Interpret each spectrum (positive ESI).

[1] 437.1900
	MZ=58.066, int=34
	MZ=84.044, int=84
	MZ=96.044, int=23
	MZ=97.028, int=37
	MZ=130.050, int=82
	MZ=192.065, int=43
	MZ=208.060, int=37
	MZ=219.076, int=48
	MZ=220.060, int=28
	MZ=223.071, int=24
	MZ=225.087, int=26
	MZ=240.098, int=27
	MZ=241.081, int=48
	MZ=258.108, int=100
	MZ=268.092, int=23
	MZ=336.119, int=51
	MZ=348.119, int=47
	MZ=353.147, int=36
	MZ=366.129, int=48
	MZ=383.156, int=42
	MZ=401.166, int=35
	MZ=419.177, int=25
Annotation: Ion C16H29N4O10+, likely [M+H]+ of C16H28N4O10; structure open. (p = 0.97). Observed at 0.3 min.
Ranked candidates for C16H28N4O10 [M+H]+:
NC(=O)CCC(NC(=O)C(CCC(N)=O)NCC(=O)C(O)C(O)C(O)CO)C(=O)O (in silico): 0.12
not listed: 0.88
Peak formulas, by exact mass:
m/z 58.066 C3H8N+
m/z 84.044 C4H6NO+
m/z 96.044 C5H6NO+
m/z 97.028 C5H5O2+
m/z 130.050 C5H8NO3+
m/z 192.065 C10H10NO3+
m/z 208.060 C10H10NO4+
m/z 219.076 C11H11N2O3+
m/z 220.060 C11H10NO4+
m/z 223.071 C10H11N2O4+
m/z 225.087 C10H13N2O4+
m/z 240.098 C10H14N3O4+
m/z 241.081 C10H13N2O5+
m/z 258.108 C10H16N3O5+
m/z 336.119 C15H18N3O6+
m/z 348.119 C16H18N3O6+
m/z 353.147 C15H21N4O6+
m/z 366.129 C16H20N3O7+
m/z 383.156 C16H23N4O7+
m/z 401.166 C16H25N4O8+
m/z 419.177 C16H27N4O9+

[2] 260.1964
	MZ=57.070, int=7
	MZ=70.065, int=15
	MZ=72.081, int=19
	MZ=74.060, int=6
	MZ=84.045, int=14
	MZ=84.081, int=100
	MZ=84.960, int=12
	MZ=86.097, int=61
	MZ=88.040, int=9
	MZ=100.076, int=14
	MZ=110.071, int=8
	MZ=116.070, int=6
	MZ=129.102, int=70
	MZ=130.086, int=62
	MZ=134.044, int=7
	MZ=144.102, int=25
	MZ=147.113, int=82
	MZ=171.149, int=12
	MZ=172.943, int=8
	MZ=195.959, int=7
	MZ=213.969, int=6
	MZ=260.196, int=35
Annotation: Composition C12H26N3O3+; not identified further. Class: Carboxylic acids and derivatives. (p = 0.99). Observed at 0.3 min.
Peak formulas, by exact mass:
m/z 57.070 C4H9+
m/z 70.065 C4H8N+
m/z 72.081 C4H10N+
m/z 74.060 C3H8NO+
m/z 84.045 C4H6NO+
m/z 84.081 C5H10N+
m/z 86.097 C5H12N+
m/z 88.040 C3H6NO2+
m/z 100.076 C5H10NO+
m/z 110.071 C5H8N3+
m/z 116.070 C5H10NO2+
m/z 129.102 C6H13N2O+
m/z 130.086 C6H12NO2+
m/z 144.102 C7H14NO2+
m/z 147.113 C6H15N2O2+
m/z 171.149 C9H19N2O+
m/z 260.196 C12H26N3O3+ precursor

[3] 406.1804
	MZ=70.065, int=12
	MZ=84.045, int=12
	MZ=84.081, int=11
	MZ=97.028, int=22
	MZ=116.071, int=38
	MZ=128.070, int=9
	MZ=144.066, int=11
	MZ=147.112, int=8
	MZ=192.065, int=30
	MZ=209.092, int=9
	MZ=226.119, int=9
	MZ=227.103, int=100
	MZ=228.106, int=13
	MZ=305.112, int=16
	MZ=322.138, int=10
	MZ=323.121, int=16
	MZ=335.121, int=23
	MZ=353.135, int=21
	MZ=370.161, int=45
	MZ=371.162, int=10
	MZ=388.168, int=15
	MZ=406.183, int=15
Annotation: Ion C16H28N3O9+, likely [M+H]+ of C16H27N3O9; structure open. Class: Carboxylic acids and derivatives. (p = 0.94). Observed at 0.3 min.
Ranked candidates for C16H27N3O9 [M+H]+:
NC(=O)CCC(NCC(=O)C(O)C(O)C(O)CO)C(=O)N1CCCC1C(=O)O (in silico): 0.17
not listed: 0.83
Peak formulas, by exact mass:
m/z 70.065 C4H8N+
m/z 84.045 C4H6NO+
m/z 84.081 C5H10N+
m/z 97.028 C5H5O2+
m/z 116.071 C5H10NO2+
m/z 128.070 C6H10NO2+
m/z 144.066 C6H10NO3+
m/z 147.112 C6H15N2O2+
m/z 192.065 C10H10NO3+
m/z 209.092 C10H13N2O3+
m/z 226.119 C10H16N3O3+
m/z 227.103 C10H15N2O4+
m/z 305.112 C15H17N2O5+
m/z 322.138 C15H20N3O5+
m/z 335.121 C13H21NO9+•
m/z 353.135 C16H21N2O7+
m/z 370.161 C16H24N3O7+
m/z 406.183 C16H28N3O9+ precursor

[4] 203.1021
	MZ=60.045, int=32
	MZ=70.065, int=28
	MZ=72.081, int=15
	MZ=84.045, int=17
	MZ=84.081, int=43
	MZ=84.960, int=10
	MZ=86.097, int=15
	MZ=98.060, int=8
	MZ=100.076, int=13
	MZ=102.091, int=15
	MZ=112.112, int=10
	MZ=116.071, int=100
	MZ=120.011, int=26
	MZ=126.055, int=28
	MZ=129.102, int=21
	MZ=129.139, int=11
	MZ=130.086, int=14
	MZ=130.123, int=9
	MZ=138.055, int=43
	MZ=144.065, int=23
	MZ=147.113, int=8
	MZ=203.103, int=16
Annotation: Composition C8H15N2O4+; not identified further. Class: Carboxylic acids and derivatives. (p = 1.00). Observed at 0.3 min.
Peak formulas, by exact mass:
m/z 60.045 C2H6NO+
m/z 70.065 C4H8N+
m/z 72.081 C4H10N+
m/z 84.045 C4H6NO+
m/z 84.081 C5H10N+
m/z 86.097 C5H12N+
m/z 98.060 C5H8NO+
m/z 100.076 C5H10NO+
m/z 102.091 C5H12NO+
m/z 112.112 C7H14N+
m/z 116.071 C5H10NO2+
m/z 126.055 C6H8NO2+
m/z 129.102 C6H13N2O+
m/z 130.086 C6H12NO2+
m/z 138.055 C7H8NO2+
m/z 144.065 C6H10NO3+
m/z 147.113 C6H15N2O2+
m/z 203.103 C8H15N2O4+ precursor

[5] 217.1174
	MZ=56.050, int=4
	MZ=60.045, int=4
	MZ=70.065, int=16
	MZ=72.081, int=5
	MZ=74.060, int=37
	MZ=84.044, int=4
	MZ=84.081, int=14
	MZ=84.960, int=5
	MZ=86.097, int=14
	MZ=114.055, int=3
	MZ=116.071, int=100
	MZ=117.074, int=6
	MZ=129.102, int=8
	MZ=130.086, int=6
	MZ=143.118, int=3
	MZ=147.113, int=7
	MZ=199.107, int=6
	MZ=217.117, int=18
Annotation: H-thr-pro-oh, C9H16N2O4, [M+H]+, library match (level 2). SMILES CC(O)C(N)C(=O)N1CCCC1C(=O)O No standard was run, so an isomer is possible. Observed at 0.4 min.
Peak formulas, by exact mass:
m/z 56.050 C3H6N+
m/z 60.045 C2H6NO+
m/z 70.065 C4H8N+ pyrrolinium (proline/pyrrolidine immonium)
m/z 72.081 C4H10N+
m/z 74.060 C3H8NO+
m/z 84.044 C4H6NO+
m/z 84.081 C5H10N+
m/z 86.097 C5H12N+
m/z 114.055 C5H8NO2+ from *N1CCCC1C(=O)O
m/z 116.071 C5H10NO2+ from *N1CCCC1C(=O)O
m/z 129.102 C6H13N2O+
m/z 130.086 C6H12NO2+
m/z 143.118 C7H15N2O+
m/z 147.113 C6H15N2O2+
m/z 199.107 C9H15N2O3+
m/z 217.117 C9H17N2O4+ precursor

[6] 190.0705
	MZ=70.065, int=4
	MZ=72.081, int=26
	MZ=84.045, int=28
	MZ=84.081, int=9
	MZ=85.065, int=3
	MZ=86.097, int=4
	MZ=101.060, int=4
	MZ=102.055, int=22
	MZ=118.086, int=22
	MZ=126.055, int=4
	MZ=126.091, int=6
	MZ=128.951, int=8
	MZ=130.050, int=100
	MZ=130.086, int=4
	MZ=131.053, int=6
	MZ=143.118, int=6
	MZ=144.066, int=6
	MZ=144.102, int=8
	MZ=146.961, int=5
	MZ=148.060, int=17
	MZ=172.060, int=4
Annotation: Ion C7H12NO5+, likely [M+H]+ of C7H11NO5; structure open. Class: Carboxylic acids and derivatives. (p = 1.00). Observed at 0.4 min.
Ranked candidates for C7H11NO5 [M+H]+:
N-acetyl-dl-glutamic acid, CC(=O)NC(CCC(=O)O)C(=O)O: 0.44
not listed: 0.56
Peak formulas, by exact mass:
m/z 72.081 C4H10N+
m/z 84.045 C4H6NO+
m/z 84.081 C5H10N+
m/z 102.055 C4H8NO2+
m/z 118.086 C5H12NO2+
m/z 130.050 C5H8NO3+
m/z 144.066 C6H10NO3+
m/z 148.060 C5H10NO4+

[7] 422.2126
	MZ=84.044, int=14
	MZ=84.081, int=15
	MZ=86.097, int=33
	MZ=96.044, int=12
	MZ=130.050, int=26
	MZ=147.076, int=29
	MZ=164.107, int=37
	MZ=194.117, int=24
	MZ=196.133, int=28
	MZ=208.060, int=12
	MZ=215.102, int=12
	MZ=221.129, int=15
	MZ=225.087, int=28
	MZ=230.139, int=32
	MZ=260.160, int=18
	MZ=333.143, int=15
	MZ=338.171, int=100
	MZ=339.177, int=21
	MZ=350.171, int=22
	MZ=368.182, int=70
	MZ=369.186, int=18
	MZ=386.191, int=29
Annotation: Ion C17H32N3O9+, likely [M+H]+ of C17H31N3O9; structure open. (p = 0.94). Observed at 0.4 min.
Peak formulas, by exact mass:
m/z 84.044 C4H6NO+
m/z 84.081 C5H10N+
m/z 86.097 C5H12N+
m/z 96.044 C5H6NO+
m/z 130.050 C5H8NO3+
m/z 147.076 C5H11N2O3+
m/z 164.107 C10H14NO+
m/z 194.117 C11H16NO2+
m/z 196.133 C11H18NO2+
m/z 208.060 C10H10NO4+
m/z 215.102 C9H15N2O4+
m/z 221.129 C12H17N2O2+
m/z 225.087 C10H13N2O4+
m/z 230.139 C11H20NO4+
m/z 260.160 C11H22N3O4+
m/z 333.143 C17H21N2O5+
m/z 338.171 C16H24N3O5+
m/z 350.171 C17H24N3O5+
m/z 368.182 C17H26N3O6+
m/z 386.191 C17H28N3O7+

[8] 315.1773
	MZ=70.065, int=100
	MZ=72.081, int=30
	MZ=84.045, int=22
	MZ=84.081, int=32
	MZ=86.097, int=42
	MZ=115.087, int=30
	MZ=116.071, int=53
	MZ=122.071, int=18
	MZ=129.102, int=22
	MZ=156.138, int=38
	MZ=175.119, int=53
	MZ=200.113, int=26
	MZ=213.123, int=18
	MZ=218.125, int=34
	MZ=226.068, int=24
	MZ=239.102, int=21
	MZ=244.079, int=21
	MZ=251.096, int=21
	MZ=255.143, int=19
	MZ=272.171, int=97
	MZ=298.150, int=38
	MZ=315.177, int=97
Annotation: Ion C12H23N6O4+, likely [M+H]+ of C12H22N6O4; structure open. Class: Polypeptides. (p = 0.95). Observed at 0.4 min.
Peak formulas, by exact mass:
m/z 70.065 C4H8N+
m/z 72.081 C4H10N+
m/z 84.045 C4H6NO+
m/z 84.081 C5H10N+
m/z 86.097 C5H12N+
m/z 115.087 C5H11N2O+
m/z 116.071 C5H10NO2+
m/z 122.071 C6H8N3+
m/z 129.102 C6H13N2O+
m/z 156.138 C9H18NO+
m/z 175.119 C6H15N4O2+
m/z 200.113 C7H14N5O2+
m/z 213.123 C10H17N2O3+
m/z 218.125 C7H16N5O3+
m/z 272.171 C11H22N5O3+
m/z 298.150 C12H20N5O4+
m/z 315.177 C12H23N6O4+ precursor

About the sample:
Source: Mus musculus
Acquired on: Q Exactive
Study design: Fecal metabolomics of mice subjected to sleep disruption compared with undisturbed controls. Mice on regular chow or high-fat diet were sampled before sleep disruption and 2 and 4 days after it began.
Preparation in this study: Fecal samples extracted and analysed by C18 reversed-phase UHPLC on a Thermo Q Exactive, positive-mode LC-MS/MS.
Sample: material: feces; strain: C57BL/6N; time: before sleep disruption; method: C18 RP UHPLC, Q Exactive, positive mode; medium: high-fat diet; treatment: control (no sleep disruption); latitude and longitude as deposited: 42.06 N, 87.67 W
Dataset: ONR MouseStudy
